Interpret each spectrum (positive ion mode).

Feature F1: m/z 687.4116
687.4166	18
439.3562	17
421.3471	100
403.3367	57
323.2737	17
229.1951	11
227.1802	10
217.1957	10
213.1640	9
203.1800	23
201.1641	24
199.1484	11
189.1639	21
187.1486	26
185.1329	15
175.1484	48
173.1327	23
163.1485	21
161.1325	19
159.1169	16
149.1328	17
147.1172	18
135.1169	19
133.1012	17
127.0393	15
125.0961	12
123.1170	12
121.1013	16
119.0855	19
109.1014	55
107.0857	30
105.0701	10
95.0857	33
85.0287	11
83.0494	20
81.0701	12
Ion formula C39H59O10+; adduct and structure open. Retention 249 s.
Fragment ions: 687.4166 precursor | 439.3562 C30H47O2+ | 421.3471 C30H45O+ | 403.3367 C30H43+ | 323.2737 C24H35+ | 229.1951 C17H25+ | 227.1802 C17H23+ | 217.1957 C16H25+ | 213.1640 C16H21+ | 203.1800 C15H23+ | 201.1641 C15H21+ | 199.1484 C15H19+ | 189.1639 C14H21+ | 187.1486 C14H19+ | 185.1329 C14H17+ | 175.1484 C13H19+ | 173.1327 C13H17+ | 163.1485 C12H19+ | 161.1325 C12H17+ | 159.1169 C12H15+ | 149.1328 C11H17+ | 147.1172 C11H15+ | 135.1169 C10H15+ | 133.1012 C10H13+ | 127.0393 C6H7O3+ | 125.0961 C8H13O+ | 123.1170 C9H15+ | 121.1013 C9H13+ | 119.0855 C9H11+ | 109.1014 C8H13+ | 107.0857 C8H11+ | 105.0701 C8H9+ | 95.0857 C7H11+ | 85.0287 C4H5O2+ | 83.0494 C5H7O+ | 81.0701 C6H9+

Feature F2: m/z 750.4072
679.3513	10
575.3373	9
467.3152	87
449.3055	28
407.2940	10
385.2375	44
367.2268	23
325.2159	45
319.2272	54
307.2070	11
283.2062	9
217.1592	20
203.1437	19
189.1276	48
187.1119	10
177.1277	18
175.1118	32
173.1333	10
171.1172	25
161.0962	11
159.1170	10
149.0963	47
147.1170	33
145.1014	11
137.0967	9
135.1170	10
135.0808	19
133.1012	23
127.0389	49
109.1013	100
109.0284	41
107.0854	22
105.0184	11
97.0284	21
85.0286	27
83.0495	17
Ion C39H60NO13+, likely [M+NH4]+ of C39H56O13; structure open. Class: Steroids and steroid derivatives. Retention 250 s.
Structure candidates for C39H56O13 [M+NH4]+, most likely first: CC(C)=CC1CC(C)(O)C2C(CC3(C)C4CC=C5C(CC(OC6OC(COC(=O)CC(=O)O)C(O)C(O)C6O)C(=O)C5(C)C)C4(C)C(=O)CC23C)O1 (in silico), p=19% | something else, p=81%
Fragment ions: 575.3373 C36H47O6+ | 467.3152 C30H43O4+ | 449.3055 C30H41O3+ | 407.2940 C28H39O2+ | 385.2375 C24H33O4+ | 367.2268 C24H31O3+ | 325.2159 C22H29O2+ | 319.2272 C20H31O3+ | 307.2070 C22H27O+ | 283.2062 C20H27O+ | 217.1592 C15H21O+ | 203.1437 C14H19O+ | 189.1276 C13H17O+ | 187.1119 C13H15O+ | 177.1277 C12H17O+ | 175.1118 C12H15O+ | 173.1333 C13H17+ | 171.1172 C13H15+ | 161.0962 C11H13O+ | 159.1170 C12H15+ | 149.0963 C10H13O+ | 147.1170 C11H15+ | 145.1014 C11H13+ | 137.0967 C9H13O+ | 135.1170 C10H15+ | 135.0808 C9H11O+ | 133.1012 C10H13+ | 127.0389 C6H7O3+ | 109.1013 C8H13+ | 109.0284 C6H5O2+ | 107.0854 C8H11+ | 105.0184 C3H5O4+ | 97.0284 C5H5O2+ | 85.0286 C4H5O2+ | 83.0495 C5H7O+

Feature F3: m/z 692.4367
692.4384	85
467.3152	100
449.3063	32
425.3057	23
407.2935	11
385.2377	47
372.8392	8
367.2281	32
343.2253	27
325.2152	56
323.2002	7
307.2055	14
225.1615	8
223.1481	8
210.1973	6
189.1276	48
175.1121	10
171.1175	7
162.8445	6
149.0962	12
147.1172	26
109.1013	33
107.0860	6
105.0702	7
Ion C38H62NO10+, likely [M+NH4]+ of C38H58O10; structure open. Class: Steroids and steroid derivatives. Retention 251 s.
Fragment ions: 692.4384 precursor | 467.3152 C30H43O4+ | 425.3057 C28H41O3+ | 407.2935 C28H39O2+ | 385.2377 C24H33O4+ | 367.2281 C24H31O3+ | 325.2152 C22H29O2+ | 323.2002 C22H27O2+ | 307.2055 C22H27O+ | 223.1481 C17H19+ | 189.1276 C13H17O+ | 175.1121 C12H15O+ | 171.1175 C13H15+ | 149.0962 C10H13O+ | 147.1172 C11H15+ | 109.1013 C8H13+ | 107.0860 C8H11+ | 105.0702 C8H9+

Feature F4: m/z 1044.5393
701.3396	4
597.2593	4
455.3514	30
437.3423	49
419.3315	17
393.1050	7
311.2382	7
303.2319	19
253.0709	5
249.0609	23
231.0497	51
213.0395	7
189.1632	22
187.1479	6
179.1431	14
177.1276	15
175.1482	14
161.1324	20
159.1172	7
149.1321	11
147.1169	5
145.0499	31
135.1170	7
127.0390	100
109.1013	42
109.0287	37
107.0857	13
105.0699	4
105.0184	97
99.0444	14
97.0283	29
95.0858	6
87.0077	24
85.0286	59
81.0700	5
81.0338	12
Ion C51H82NO21+, likely [M+NH4]+ of C51H78O21; structure open. Retention 264 s.
Fragment ions: 455.3514 C30H47O3+ | 437.3423 C30H45O2+ | 419.3315 C30H43O+ | 311.2382 C22H31O+ | 303.2319 C20H31O2+ | 253.0709 C12H13O6+ | 249.0609 C9H13O8+ | 231.0497 C9H11O7+ | 213.0395 C9H9O6+ | 189.1632 C14H21+ | 187.1479 C14H19+ | 179.1431 C12H19O+ | 177.1276 C12H17O+ | 175.1482 C13H19+ | 161.1324 C12H17+ | 159.1172 C12H15+ | 149.1321 C11H17+ | 147.1169 C11H15+ | 145.0499 C6H9O4+ | 135.1170 C10H15+ | 127.0390 C6H7O3+ | 109.1013 C8H13+ | 109.0287 C6H5O2+ | 107.0857 C8H11+ | 105.0184 C3H5O4+ | 99.0444 C5H7O2+ | 97.0283 C5H5O2+ | 95.0858 C7H11+ | 87.0077 C3H3O3+ | 85.0286 C4H5O2+ | 81.0700 C6H9+ | 81.0338 C5H5O+

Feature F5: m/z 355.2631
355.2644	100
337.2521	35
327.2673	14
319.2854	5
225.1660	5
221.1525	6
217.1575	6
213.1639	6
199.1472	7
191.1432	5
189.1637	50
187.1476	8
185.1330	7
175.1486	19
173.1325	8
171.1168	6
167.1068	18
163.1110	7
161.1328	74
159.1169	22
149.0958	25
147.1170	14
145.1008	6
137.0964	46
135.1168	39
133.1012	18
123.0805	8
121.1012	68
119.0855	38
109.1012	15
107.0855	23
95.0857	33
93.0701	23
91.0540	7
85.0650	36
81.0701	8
Ion formula C24H35O2+; adduct and structure open. Class: Steroids and steroid derivatives. Retention 252 s.
Fragment ions: 355.2644 precursor | 337.2521 C24H33O+ (H2O lost) | 327.2673 C23H35O+ (CO lost) | 213.1639 C16H21+ | 191.1432 C13H19O+ | 189.1637 C14H21+ | 187.1476 C14H19+ | 185.1330 C14H17+ | 175.1486 C13H19+ | 173.1325 C13H17+ | 171.1168 C13H15+ | 167.1068 C10H15O2+ | 163.1110 C11H15O+ | 161.1328 C12H17+ | 159.1169 C12H15+ | 149.0958 C10H13O+ | 147.1170 C11H15+ | 145.1008 C11H13+ | 137.0964 C9H13O+ | 135.1168 C10H15+ | 133.1012 C10H13+ | 123.0805 C8H11O+ | 121.1012 C9H13+ | 119.0855 C9H11+ | 109.1012 C8H13+ | 107.0855 C8H11+ | 95.0857 C7H11+ | 93.0701 C7H9+ | 91.0540 C7H7+ | 85.0650 C5H9O+ | 81.0701 C6H9+

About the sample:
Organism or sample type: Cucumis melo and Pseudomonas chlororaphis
MS platform: Q Exactive
Preparation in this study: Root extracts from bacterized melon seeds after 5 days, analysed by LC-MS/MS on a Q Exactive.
Setting: root position: inicio
Time: 5 days
Treatment: Pseudomonas chlororaphis 1606
Material: seed root
Project: Bacterized roots 3
Keywords: bacterial interactions
Accession: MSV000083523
